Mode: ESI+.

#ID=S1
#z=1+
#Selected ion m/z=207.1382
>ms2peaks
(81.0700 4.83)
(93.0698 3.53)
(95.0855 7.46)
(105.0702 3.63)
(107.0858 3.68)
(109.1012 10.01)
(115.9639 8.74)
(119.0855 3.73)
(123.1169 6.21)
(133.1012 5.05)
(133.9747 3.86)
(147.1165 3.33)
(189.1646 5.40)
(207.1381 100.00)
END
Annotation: Ion formula C13H19O2+; adduct and structure open. Confidence 0.99. Eluted at 5.9 min.
Fragment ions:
- 81.0700: C6H9+
- 93.0698: C7H9+
- 95.0855: C7H11+
- 105.0702: C8H9+
- 107.0858: C8H11+
- 109.1012: C8H13+ (loss of C5H6O2)
- 119.0855: C9H11+ (loss of C4H8O2)
- 123.1169: C9H15+ (loss of C4H4O2)
- 133.1012: C10H13+ (loss of C3H6O2)
- 147.1165: C11H15+ (loss of C2H4O2)
- 207.1381: precursor

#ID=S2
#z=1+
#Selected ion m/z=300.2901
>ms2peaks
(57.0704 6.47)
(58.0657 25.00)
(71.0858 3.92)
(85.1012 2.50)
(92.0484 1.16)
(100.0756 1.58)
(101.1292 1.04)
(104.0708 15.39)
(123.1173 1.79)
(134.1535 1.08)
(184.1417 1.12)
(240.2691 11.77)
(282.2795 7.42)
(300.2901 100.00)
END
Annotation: Ion formula C18H38NO2+; adduct and structure open. Confidence 1.00. Eluted at 6.0 min.
Chance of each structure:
- laurcetium, CCCCCCCCCCCC[N+](C)(C)CC(=O)OCC as [M]+: 0.06
- carboxymethyl-dimethyl-tetradecylazanium, CCCCCCCCCCCCCC[N+](C)(C)CC(=O)O as [M+H]+: 0.04
- not listed: 0.90
Fragment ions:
- 57.0704: C4H9+
- 58.0657: C3H8N+
- 71.0858: C5H11+
- 85.1012: C6H13+
- 100.0756: C5H10NO+
- 104.0708: C4H10NO2+
- 123.1173: C9H15+
- 240.2691: C16H34N+ (loss of C2H4O2)
- 282.2795: C18H36NO+ (loss of H2O)
- 300.2901: precursor

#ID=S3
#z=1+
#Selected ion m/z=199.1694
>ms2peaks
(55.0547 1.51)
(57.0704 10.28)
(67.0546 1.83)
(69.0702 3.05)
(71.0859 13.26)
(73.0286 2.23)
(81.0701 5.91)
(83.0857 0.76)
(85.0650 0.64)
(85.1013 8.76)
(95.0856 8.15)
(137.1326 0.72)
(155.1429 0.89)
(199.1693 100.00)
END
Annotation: Ion formula C12H23O2+; adduct and structure open. Confidence 1.00. Eluted at 6.0 min.
Fragment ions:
- 55.0547: C4H7+
- 57.0704: C4H9+
- 67.0546: C5H7+
- 69.0702: C5H9+
- 71.0859: C5H11+
- 73.0286: C3H5O2+
- 81.0701: C6H9+
- 83.0857: C6H11+
- 85.0650: C5H9O+
- 85.1013: C6H13+
- 95.0856: C7H11+
- 137.1326: C10H17+ (loss of C2H6O2)
- 155.1429: C10H19O+ (loss of C2H4O)
- 199.1693: precursor

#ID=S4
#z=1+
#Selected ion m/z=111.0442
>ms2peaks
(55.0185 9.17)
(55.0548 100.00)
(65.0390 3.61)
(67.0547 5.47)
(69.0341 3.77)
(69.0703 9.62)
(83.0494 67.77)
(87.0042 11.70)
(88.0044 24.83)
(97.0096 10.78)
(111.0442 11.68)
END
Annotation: Ion formula C6H7O2+; adduct and structure open. Confidence 1.00. Eluted at 6.0 min.
Fragment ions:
- 55.0185: C3H3O+ (loss of C3H4O)
- 55.0548: C4H7+ (loss of C2O2)
- 67.0547: C5H7+ (loss of CO2)
- 83.0494: C5H7O+ (loss of CO)
- 111.0442: precursor

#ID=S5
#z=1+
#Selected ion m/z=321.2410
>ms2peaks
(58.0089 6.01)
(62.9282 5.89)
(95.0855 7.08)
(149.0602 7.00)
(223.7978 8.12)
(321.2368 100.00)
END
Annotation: No annotation. Eluted at 6.1 min.

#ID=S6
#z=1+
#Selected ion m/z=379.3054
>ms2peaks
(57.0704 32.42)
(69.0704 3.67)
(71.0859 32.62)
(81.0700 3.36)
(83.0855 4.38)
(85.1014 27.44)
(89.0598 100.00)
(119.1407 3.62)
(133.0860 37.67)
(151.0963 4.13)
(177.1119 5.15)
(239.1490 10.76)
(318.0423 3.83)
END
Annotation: Ion formula C20H43O6+; adduct and structure open. Class: Organooxygen compounds. Confidence 1.00. Eluted at 6.1 min.
Fragment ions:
- 57.0704: C4H9+
- 71.0859: C5H11+
- 83.0855: C6H11+
- 85.1014: C6H13+
- 89.0598: C4H9O2+
- 133.0860: C6H13O3+
- 151.0963: C6H15O4+
- 177.1119: C8H17O4+
- 239.1490: C10H23O6+

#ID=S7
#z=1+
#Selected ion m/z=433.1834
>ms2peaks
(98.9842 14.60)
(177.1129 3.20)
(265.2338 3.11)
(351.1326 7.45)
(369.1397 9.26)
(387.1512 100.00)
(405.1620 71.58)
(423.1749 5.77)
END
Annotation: Unassigned. Eluted at 6.1 min.

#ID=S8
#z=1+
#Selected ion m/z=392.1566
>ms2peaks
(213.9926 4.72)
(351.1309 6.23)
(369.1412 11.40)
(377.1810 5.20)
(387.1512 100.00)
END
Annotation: Not annotated. Eluted at 6.1 min.

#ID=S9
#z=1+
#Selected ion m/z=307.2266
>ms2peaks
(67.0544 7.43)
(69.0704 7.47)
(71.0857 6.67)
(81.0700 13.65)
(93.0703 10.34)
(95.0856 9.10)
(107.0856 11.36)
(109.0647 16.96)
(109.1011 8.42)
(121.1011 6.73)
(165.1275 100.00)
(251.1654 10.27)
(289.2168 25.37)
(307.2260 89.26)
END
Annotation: Ion formula C19H31O3+; adduct and structure open. Confidence 1.00. Eluted at 6.2 min.
Fragment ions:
- 67.0544: C5H7+
- 69.0704: C5H9+
- 71.0857: C5H11+
- 81.0700: C6H9+
- 93.0703: C7H9+
- 95.0856: C7H11+
- 107.0856: C8H11+
- 109.0647: C7H9O+
- 109.1011: C8H13+
- 121.1011: C9H13+
- 165.1275: C11H17O+
- 289.2168: C19H29O2+ (loss of H2O)
- 307.2260: precursor

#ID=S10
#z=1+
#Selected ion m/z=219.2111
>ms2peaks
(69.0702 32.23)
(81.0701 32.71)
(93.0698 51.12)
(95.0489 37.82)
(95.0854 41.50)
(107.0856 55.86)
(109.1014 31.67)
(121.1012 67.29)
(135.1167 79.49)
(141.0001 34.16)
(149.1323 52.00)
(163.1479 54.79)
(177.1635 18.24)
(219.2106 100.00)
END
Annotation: Ion formula C16H27+; adduct and structure open. Confidence 1.00. Eluted at 6.2 min.
Fragment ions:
- 69.0702: C5H9+
- 81.0701: C6H9+
- 93.0698: C7H9+
- 95.0854: C7H11+
- 107.0856: C8H11+
- 109.1014: C8H13+
- 121.1012: C9H13+ (loss of C7H14)
- 135.1167: C10H15+ (loss of C6H12)
- 149.1323: C11H17+ (loss of C5H10)
- 163.1479: C12H19+ (loss of C4H8)
- 177.1635: C13H21+ (loss of C3H6)
- 219.2106: precursor

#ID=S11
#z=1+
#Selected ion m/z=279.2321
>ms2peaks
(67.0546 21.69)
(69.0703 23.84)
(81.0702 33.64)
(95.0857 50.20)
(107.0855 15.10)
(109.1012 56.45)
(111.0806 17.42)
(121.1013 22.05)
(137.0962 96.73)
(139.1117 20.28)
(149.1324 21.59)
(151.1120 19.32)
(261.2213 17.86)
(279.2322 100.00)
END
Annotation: Ion formula C18H31O2+; adduct and structure open. Confidence 0.99. Eluted at 6.2 min.
Fragment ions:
- 67.0546: C5H7+
- 69.0703: C5H9+
- 81.0702: C6H9+
- 95.0857: C7H11+
- 107.0855: C8H11+
- 109.1012: C8H13+
- 111.0806: C7H11O+
- 121.1013: C9H13+
- 137.0962: C9H13O+
- 139.1117: C9H15O+
- 149.1324: C11H17+
- 151.1120: C10H15O+
- 261.2213: C18H29O+ (loss of H2O)
- 279.2322: precursor

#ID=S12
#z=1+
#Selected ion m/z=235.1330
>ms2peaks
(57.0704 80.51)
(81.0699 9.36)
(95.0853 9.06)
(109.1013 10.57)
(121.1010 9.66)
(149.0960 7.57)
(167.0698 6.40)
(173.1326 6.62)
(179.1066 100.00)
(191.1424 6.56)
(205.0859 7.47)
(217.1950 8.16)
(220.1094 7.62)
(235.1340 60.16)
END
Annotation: Ion formula C14H19O3+; adduct and structure open. Confidence 1.00. Eluted at 6.3 min.
Fragment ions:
- 57.0704: C4H9+
- 81.0699: C6H9+
- 95.0853: C7H11+
- 109.1013: C8H13+
- 121.1010: C9H13+
- 149.0960: C10H13O+ (loss of C4H6O2)
- 167.0698: C9H11O3+ (loss of C5H8)
- 173.1326: C13H17+ (loss of CH2O3)
- 179.1066: C11H15O2+ (loss of C3H4O)
- 191.1424: C13H19O+ (loss of CO2)
- 205.0859: C12H13O3+ (loss of C2H6)
- 235.1340: precursor

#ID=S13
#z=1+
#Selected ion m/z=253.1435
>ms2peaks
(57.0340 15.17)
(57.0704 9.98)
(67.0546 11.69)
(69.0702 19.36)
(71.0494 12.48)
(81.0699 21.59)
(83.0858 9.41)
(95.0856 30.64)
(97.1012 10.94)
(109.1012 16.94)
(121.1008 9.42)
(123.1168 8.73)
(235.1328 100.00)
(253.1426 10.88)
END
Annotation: C14H21O4+; most likely C14H20O4 as [M+H]+. No structure assigned. Confidence 0.97. Eluted at 6.4 min.
Fragment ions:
- 57.0340: C3H5O+
- 57.0704: C4H9+
- 67.0546: C5H7+
- 69.0702: C5H9+
- 71.0494: C4H7O+
- 81.0699: C6H9+
- 83.0858: C6H11+
- 95.0856: C7H11+
- 97.1012: C7H13+
- 109.1012: C8H13+
- 121.1008: C9H13+
- 123.1168: C9H15+
- 235.1328: C14H19O3+ (loss of H2O)
- 253.1426: precursor

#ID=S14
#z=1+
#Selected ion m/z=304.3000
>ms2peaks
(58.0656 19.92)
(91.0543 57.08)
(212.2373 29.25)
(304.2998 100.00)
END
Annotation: [M]+ of C21H38N: Benzododecinium, CCCCCCCCCCCC[N+](C)(C)Cc1ccccc1, or an isomer much like it. Class: Benzene and substituted derivatives. Confidence 0.97. Eluted at 6.4 min.
Chance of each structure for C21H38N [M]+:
- Benzododecinium, CCCCCCCCCCCC[N+](C)(C)Cc1ccccc1: 0.97
- not listed: 0.03
Fragment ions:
- 58.0656: C3H8N+
- 91.0543: C7H7+
- 212.2373: C14H30N+ (loss of C7H8)
- 304.2998: precursor

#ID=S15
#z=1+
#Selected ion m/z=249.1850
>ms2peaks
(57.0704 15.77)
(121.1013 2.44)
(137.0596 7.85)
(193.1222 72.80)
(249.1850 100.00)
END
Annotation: Ion formula C16H25O2+; adduct and structure open. Confidence 1.00. Eluted at 6.4 min.
Fragment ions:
- 57.0704: C4H9+
- 137.0596: C8H9O2+
- 193.1222: C12H17O2+ (loss of C4H8)
- 249.1850: precursor

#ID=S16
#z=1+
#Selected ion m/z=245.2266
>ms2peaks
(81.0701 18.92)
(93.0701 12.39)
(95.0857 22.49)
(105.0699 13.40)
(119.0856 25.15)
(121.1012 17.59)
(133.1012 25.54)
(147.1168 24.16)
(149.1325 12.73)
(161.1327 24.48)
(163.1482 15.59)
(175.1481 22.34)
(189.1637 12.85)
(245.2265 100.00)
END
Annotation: Ion formula C18H29+; adduct and structure open. Confidence 1.00. Eluted at 6.6 min.
Fragment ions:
- 81.0701: C6H9+
- 93.0701: C7H9+
- 95.0857: C7H11+
- 105.0699: C8H9+
- 119.0856: C9H11+
- 121.1012: C9H13+
- 133.1012: C10H13+
- 147.1168: C11H15+ (loss of C7H14)
- 149.1325: C11H17+ (loss of C7H12)
- 161.1327: C12H17+ (loss of C6H12)
- 163.1482: C12H19+ (loss of C6H10)
- 175.1481: C13H19+ (loss of C5H10)
- 189.1637: C14H21+ (loss of C4H8)
- 245.2265: precursor

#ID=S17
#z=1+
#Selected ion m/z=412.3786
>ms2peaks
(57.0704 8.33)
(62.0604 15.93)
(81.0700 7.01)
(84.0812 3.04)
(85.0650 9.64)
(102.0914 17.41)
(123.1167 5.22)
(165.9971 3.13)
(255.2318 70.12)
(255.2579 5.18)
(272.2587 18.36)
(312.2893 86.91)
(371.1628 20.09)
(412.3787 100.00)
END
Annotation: C25H50NO3+; most likely C25H49NO3 as [M+H]+. No structure assigned. Class: Fatty Acyls. Confidence 0.88. Eluted at 6.6 min.
Chance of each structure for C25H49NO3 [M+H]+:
- CCCCCCCCCCCCCC(=O)OCCN1C(C)(C)CC(O)CC1(C)C (in silico): 0.18
- not listed: 0.82
Fragment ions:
- 57.0704: C4H9+
- 62.0604: C2H8NO+
- 81.0700: C6H9+
- 85.0650: C5H9O+
- 102.0914: C5H12NO+
- 123.1167: C9H15+
- 255.2318: C16H31O2+
- 272.2587: C16H34NO2+
- 312.2893: C19H38NO2+
- 412.3787: precursor

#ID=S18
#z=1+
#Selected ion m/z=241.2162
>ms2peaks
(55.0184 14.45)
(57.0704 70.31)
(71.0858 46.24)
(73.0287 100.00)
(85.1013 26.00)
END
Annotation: Ion formula C15H29O2+; adduct and structure open. Confidence 1.00. Eluted at 6.6 min.
Fragment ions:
- 55.0184: C3H3O+
- 57.0704: C4H9+
- 71.0858: C5H11+
- 73.0287: C3H5O2+
- 85.1013: C6H13+

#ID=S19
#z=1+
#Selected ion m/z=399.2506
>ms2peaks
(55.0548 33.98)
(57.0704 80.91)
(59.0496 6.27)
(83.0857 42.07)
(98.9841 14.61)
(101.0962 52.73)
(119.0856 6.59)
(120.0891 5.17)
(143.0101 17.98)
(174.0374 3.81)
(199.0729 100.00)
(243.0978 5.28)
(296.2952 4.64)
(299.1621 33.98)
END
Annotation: C18H39O7P, seen as [M+H]+; assigned to Tri(butoxyethyl)phosphate, CCCCOCCOP(=O)(OCCOCCCC)OCCOCCCC. Class: Organic phosphoric acids and derivatives. Confidence 0.97. Eluted at 6.6 min.
Chance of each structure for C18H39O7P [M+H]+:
- Tri(butoxyethyl)phosphate, CCCCOCCOP(=O)(OCCOCCCC)OCCOCCCC: 0.97
- not listed: 0.03
Fragment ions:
- 55.0548: C4H7+
- 57.0704: C4H9+
- 59.0496: C3H7O+
- 83.0857: C6H11+
- 98.9841: H4O4P+
- 101.0962: C6H13O+
- 119.0856: C9H11+
- 143.0101: C2H8O5P+
- 199.0729: C6H16O5P+
- 299.1621: C12H28O6P+

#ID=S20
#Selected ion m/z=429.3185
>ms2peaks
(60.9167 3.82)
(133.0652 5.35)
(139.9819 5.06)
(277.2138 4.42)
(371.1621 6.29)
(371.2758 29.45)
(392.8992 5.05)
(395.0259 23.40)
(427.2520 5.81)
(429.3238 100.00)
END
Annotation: Unassigned. Eluted at 6.7 min.

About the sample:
Source given for the study: environmental samples
Acquired on: Q Exactive
Method: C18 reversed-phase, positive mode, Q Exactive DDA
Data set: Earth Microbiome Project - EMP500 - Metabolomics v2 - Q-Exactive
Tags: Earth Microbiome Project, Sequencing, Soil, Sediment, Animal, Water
